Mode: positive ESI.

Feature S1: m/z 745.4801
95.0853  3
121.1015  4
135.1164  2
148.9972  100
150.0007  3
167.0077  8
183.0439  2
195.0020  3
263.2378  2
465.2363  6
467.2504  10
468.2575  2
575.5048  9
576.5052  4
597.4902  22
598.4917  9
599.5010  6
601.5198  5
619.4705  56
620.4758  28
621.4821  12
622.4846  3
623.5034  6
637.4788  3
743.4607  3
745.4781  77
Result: C41H71NaO8P+; most likely C41H71O8P as [M+Na]+. No structure assigned. Class: Glycerophospholipids. (p = 0.94). RT 774 s.
Candidates for C41H71O8P [M+Na]+, with the chance of each: CCC=CCC=CCC=CCCCCCCCC(=O)OC(COC(=O)CCCCCCCC=CCC=CCCCCC)COP(=O)(O)OCC 30% | something else 70%
Peak formulas, by exact mass: 148.9972 C2H7NaO4P+ | 167.0077 C2H9NaO5P+ | 465.2363 C23H39NaO6P+ | 601.5198 C39H69O4+ | 745.4781 C41H71NaO8P+ precursor

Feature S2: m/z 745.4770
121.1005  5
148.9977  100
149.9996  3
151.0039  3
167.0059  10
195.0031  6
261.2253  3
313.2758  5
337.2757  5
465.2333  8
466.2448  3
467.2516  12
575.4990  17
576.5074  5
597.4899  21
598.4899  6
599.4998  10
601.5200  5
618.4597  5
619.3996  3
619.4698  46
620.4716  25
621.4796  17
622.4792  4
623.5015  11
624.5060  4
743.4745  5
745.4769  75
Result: C41H71NaO8P+; most likely C41H71O8P as [M+Na]+. No structure assigned. (p = 0.92). RT 768 s.
Candidates for C41H71O8P [M+Na]+, with the chance of each: CCC=CCC=CCC=CCCCCCCCC(=O)OC(COC(=O)CCCCCCCC=CCC=CCCCCC)COP(=O)(O)OCC 30% | something else 70%
Peak formulas, by exact mass: 121.1005 C9H13+ | 148.9977 C2H7NaO4P+ | 195.0031 C3H9NaO6P+ | 467.2516 C23H41NaO6P+ | 575.4990 C35H68NaO4+ | 599.4998 C37H68NaO4+ | 601.5200 C39H69O4+ | 623.5015 C39H68NaO4+

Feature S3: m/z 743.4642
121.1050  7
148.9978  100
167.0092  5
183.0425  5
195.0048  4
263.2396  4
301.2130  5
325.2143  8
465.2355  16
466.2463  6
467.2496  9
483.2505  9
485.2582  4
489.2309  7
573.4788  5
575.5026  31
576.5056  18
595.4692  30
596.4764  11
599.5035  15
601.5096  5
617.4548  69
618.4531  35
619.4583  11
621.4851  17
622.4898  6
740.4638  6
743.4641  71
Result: C41H69NaO8P+; most likely C41H69O8P as [M+Na]+. No structure assigned. (p = 0.93). RT 744 s.
Candidates for C41H69O8P [M+Na]+, with the chance of each: CCC=CCC=CCC=CCCCCCCCC(=O)OCC(COP(=O)(O)OCC)OC(=O)CCCCCCCC=CCC=CCC=CCC 52% | CCC=CCC=CCC=CCCCCCCCCCC(=O)OC(COC(=O)CCCCCC=CCC=CCC=CCC)COP(=O)(O)OCC 11% | something else 37%
Peak formulas, by exact mass: 148.9978 C2H7NaO4P+ | 301.2130 C18H30NaO2+ | 465.2355 C23H39NaO6P+ | 483.2505 C25H40O7P+ | 575.5026 C37H67O4+ | 596.4764 C37H65NaO4+• | 599.5035 C39H67O4+ | 621.4851 C39H66NaO4+ | 743.4641 C41H69NaO8P+ precursor

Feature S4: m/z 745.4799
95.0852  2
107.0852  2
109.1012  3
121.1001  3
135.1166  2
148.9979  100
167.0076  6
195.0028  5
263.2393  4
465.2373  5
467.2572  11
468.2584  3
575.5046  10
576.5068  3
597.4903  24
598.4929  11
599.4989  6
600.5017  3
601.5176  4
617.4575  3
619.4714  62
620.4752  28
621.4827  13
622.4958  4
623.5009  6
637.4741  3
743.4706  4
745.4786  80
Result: C41H71NaO8P+; most likely C41H71O8P as [M+Na]+. No structure assigned. (p = 0.94). RT 772 s.
Candidates for C41H71O8P [M+Na]+, with the chance of each: CCC=CCC=CCC=CCCCCCCCC(=O)OC(COC(=O)CCCCCCCC=CCC=CCCCCC)COP(=O)(O)OCC 30% | something else 70%
Peak formulas, by exact mass: 148.9979 C2H7NaO4P+ | 167.0076 C2H9NaO5P+ | 195.0028 C3H9NaO6P+ | 465.2373 C23H39NaO6P+ | 599.4989 C37H68NaO4+ | 621.4827 C39H66NaO4+ | 623.5009 C39H68NaO4+ | 745.4786 C41H71NaO8P+ precursor

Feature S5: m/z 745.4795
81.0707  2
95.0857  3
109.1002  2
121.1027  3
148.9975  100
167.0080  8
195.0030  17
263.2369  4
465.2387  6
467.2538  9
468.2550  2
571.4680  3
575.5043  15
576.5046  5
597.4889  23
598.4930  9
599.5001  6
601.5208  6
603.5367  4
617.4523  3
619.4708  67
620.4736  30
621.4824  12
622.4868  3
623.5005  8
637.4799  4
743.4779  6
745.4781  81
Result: C41H71NaO8P+; most likely C41H71O8P as [M+Na]+. No structure assigned. (p = 0.93). RT 786 s.
Candidates for C41H71O8P [M+Na]+, with the chance of each: CCC=CCC=CCC=CCCCCCCCC(=O)OC(COC(=O)CCCCCCCC=CCC=CCCCCC)COP(=O)(O)OCC 30% | something else 70%
Peak formulas, by exact mass: 148.9975 C2H7NaO4P+ | 167.0080 C2H9NaO5P+ | 195.0030 C3H9NaO6P+ | 465.2387 C25H38O6P+ | 575.5043 C37H67O4+ | 599.5001 C37H68NaO4+ | 621.4824 C39H66NaO4+ | 623.5005 C39H68NaO4+ | 745.4781 C41H71NaO8P+ precursor

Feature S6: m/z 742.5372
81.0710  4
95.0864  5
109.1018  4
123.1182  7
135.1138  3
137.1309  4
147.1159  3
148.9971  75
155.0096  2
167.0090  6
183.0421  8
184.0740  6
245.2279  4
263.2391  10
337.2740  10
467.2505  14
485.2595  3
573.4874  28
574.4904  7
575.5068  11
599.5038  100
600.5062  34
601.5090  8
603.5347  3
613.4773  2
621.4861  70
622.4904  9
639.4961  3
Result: Ion formula C41H77NO8P+; adduct and structure open. (p = 0.91). RT 621 s.
Candidates for C41H73O8P [M+NH4]+, with the chance of each: CCCCCC=CCC=CCCCCCCCC(=O)OCC(COP(=O)(O)OCC)OC(=O)CCCCCCCC=CCC=CCCCCC 30% | CCCC=CCC=CCCCCCCCC(=O)OCC(COP(=O)(O)OCC)OC(=O)CCCCCCCCCC=CCC=CCCCCC 3% | something else 67%
Peak formulas, by exact mass: 183.0421 C5H12O5P+ | 184.0740 C5H15NO4P+ | 337.2740 C21H37O3+ | 573.4874 C37H65O4+ | 575.5068 C40H65NO+• | 599.5038 C39H67O4+ | 621.4861 C34H70O7P+

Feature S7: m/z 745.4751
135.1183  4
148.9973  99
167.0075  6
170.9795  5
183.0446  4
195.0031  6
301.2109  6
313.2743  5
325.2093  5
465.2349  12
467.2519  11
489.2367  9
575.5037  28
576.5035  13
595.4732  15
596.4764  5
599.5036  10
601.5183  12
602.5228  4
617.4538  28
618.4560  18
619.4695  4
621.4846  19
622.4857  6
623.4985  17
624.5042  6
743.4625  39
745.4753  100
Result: Not annotated. RT 755 s.

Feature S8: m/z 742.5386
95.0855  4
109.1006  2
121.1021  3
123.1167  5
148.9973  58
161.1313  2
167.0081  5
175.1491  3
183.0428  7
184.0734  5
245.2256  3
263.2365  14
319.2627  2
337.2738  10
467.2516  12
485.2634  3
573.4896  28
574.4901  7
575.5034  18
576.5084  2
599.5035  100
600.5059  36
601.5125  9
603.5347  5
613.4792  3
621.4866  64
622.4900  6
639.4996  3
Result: Ion formula C41H77NO8P+; adduct and structure open. (p = 0.91). RT 623 s.
Peak formulas, by exact mass: 123.1167 C9H15+ | 183.0428 C12H7O2+ | 184.0734 C5H15NO4P+ | 263.2365 C18H31O+ | 337.2738 C21H37O3+ | 573.4896 C40H63NO+• | 575.5034 C37H67O4+ | 599.5035 C39H67O4+ | 603.5347 C39H71O4+ | 621.4866 C37H68NO4P+•

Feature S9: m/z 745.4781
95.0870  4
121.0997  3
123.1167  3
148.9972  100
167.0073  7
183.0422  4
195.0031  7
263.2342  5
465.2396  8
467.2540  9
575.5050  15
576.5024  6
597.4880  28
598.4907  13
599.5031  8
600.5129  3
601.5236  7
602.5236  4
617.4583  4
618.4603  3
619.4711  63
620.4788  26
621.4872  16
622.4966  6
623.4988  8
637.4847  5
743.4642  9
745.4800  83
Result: C41H71NaO8P+; most likely C41H71O8P as [M+Na]+. No structure assigned. (p = 0.93). RT 769 s.
Candidates for C41H71O8P [M+Na]+, with the chance of each: CCC=CCC=CCC=CCCCCCCCC(=O)OC(COC(=O)CCCCCCCC=CCC=CCCCCC)COP(=O)(O)OCC 30% | something else 70%
Peak formulas, by exact mass: 148.9972 C2H7NaO4P+ | 167.0073 C2H9NaO5P+ | 195.0031 C3H9NaO6P+ | 263.2342 C16H32NaO+ | 465.2396 C25H38O6P+ | 597.4880 C39H65O4+ | 599.5031 C39H67O4+ | 623.4988 C39H68NaO4+ | 745.4800 C41H71NaO8P+ precursor

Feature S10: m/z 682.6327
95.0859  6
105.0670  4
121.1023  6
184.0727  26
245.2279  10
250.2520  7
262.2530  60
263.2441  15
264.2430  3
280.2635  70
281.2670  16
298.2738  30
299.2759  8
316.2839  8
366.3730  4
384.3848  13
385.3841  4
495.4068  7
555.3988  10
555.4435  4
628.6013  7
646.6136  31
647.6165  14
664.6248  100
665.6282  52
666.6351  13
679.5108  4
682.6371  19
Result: C42H84NO5+; most likely C42H83NO5 as [M+H]+. No structure assigned. (p = 0.97). RT 602 s.
Peak formulas, by exact mass: 95.0859 C7H11+ | 184.0727 C9H12O4+• | 250.2520 C17H32N+ | 262.2530 C18H32N+ | 280.2635 C18H34NO+ | 298.2738 C18H36NO2+ | 316.2839 C18H38NO3+ | 628.6013 C42H78NO2+ (3 H2O lost) | 646.6136 C42H80NO3+ (2 H2O lost) | 664.6248 C42H82NO4+ (H2O lost) | 682.6371 C42H84NO5+ precursor

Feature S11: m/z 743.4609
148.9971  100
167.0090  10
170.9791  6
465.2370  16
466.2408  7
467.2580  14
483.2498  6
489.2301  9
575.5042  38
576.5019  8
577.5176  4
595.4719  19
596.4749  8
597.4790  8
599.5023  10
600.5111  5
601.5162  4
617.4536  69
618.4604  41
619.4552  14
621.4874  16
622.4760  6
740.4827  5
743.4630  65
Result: C41H69NaO8P+; most likely C41H69O8P as [M+Na]+. No structure assigned. (p = 0.94). RT 743 s.
Candidates for C41H69O8P [M+Na]+, with the chance of each: CCC=CCC=CCC=CCCCCCCCC(=O)OCC(COP(=O)(O)OCC)OC(=O)CCCCCCCC=CCC=CCC=CCC 52% | CCC=CCC=CCC=CCCCCCCCCCC(=O)OC(COC(=O)CCCCCC=CCC=CCC=CCC)COP(=O)(O)OCC 11% | something else 37%
Peak formulas, by exact mass: 148.9971 C2H7NaO4P+ | 465.2370 C23H39NaO6P+ | 483.2498 C25H40O7P+ | 575.5042 C37H67O4+ | 595.4719 C39H63O4+ | 599.5023 C39H67O4+ | 601.5162 C39H69O4+ | 743.4630 C41H69NaO8P+ precursor

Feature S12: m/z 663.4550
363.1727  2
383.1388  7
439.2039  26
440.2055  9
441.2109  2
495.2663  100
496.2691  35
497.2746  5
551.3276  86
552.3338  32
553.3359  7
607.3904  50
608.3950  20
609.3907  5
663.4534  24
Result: Level 2: Tris(2,4-di-tert-butylphenyl)phosphate | C42H63O4P | [M+H]+ | CC(C)(C)c1cc(C(C)(C)C)ccc1OP(=O)(Oc1ccc(C(C)(C)C)cc1C(C)(C)C)Oc1ccc(C(C)(C)C)cc1C(C)(C)C. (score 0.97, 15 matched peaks). RT 710 s.
Peak formulas, by exact mass: 383.1388 C22H24O4P+ | 439.2039 C26H32O4P+ | 495.2663 C30H40O4P+ | 551.3276 C34H48O4P+ | 607.3904 C38H56O4P+ (C4H8 lost) | 663.4534 C42H64O4P+ precursor

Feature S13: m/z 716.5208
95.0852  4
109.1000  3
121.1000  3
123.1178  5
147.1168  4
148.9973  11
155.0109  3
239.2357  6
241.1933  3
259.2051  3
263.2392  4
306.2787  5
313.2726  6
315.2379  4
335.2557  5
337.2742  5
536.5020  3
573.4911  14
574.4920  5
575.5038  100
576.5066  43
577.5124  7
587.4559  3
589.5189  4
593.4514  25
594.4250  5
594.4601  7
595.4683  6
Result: Level 3: PE 34:2 | C39H74NO8P | [M+H]+. RT 593 s.
Peak formulas, by exact mass: 239.2357 C16H31O+ | 306.2787 C20H36NO+ | 313.2726 C19H37O3+ | 337.2742 C21H37O3+ | 575.5038 C37H67O4+ | 593.4514 C32H66O7P+ | 595.4683 C32H68O7P+

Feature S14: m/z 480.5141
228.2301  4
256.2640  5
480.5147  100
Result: Ion formula C32H66NO+; adduct and structure open. (p = 0.95). RT 572 s.
Candidates for C32H65NO [M+H]+, with the chance of each: N-octadecyltetradecanamide, CCCCCCCCCCCCCCCCCCNC(=O)CCCCCCCCCCCCC 8% | N-hexadecylhexadecanamide, CCCCCCCCCCCCCCCCNC(=O)CCCCCCCCCCCCCCC 6% | something else 86%
Peak formulas, by exact mass: 256.2640 C16H34NO+ | 480.5147 C32H66NO+ precursor

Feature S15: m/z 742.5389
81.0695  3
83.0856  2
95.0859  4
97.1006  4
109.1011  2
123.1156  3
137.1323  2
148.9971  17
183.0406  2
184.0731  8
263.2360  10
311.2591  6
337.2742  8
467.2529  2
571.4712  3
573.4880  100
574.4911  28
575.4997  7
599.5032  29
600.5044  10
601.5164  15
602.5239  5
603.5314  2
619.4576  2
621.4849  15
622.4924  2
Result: Ion formula C41H77NO8P+; adduct and structure open. (p = 0.98). RT 572 s.
Peak formulas, by exact mass: 184.0731 C5H15NO4P+ | 263.2360 C18H31O+ | 337.2742 C21H37O3+ | 573.4880 C37H65O4+ | 599.5032 C39H67O4+ | 601.5164 C39H69O4+ | 621.4849 C34H70O7P+

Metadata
Source given for the study: food metagenome
MS platform: maXis
Method: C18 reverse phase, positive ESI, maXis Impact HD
Material: food
Extract: ethanol-water
Study: GFOP - Food - Plate1-26;28
MassIVE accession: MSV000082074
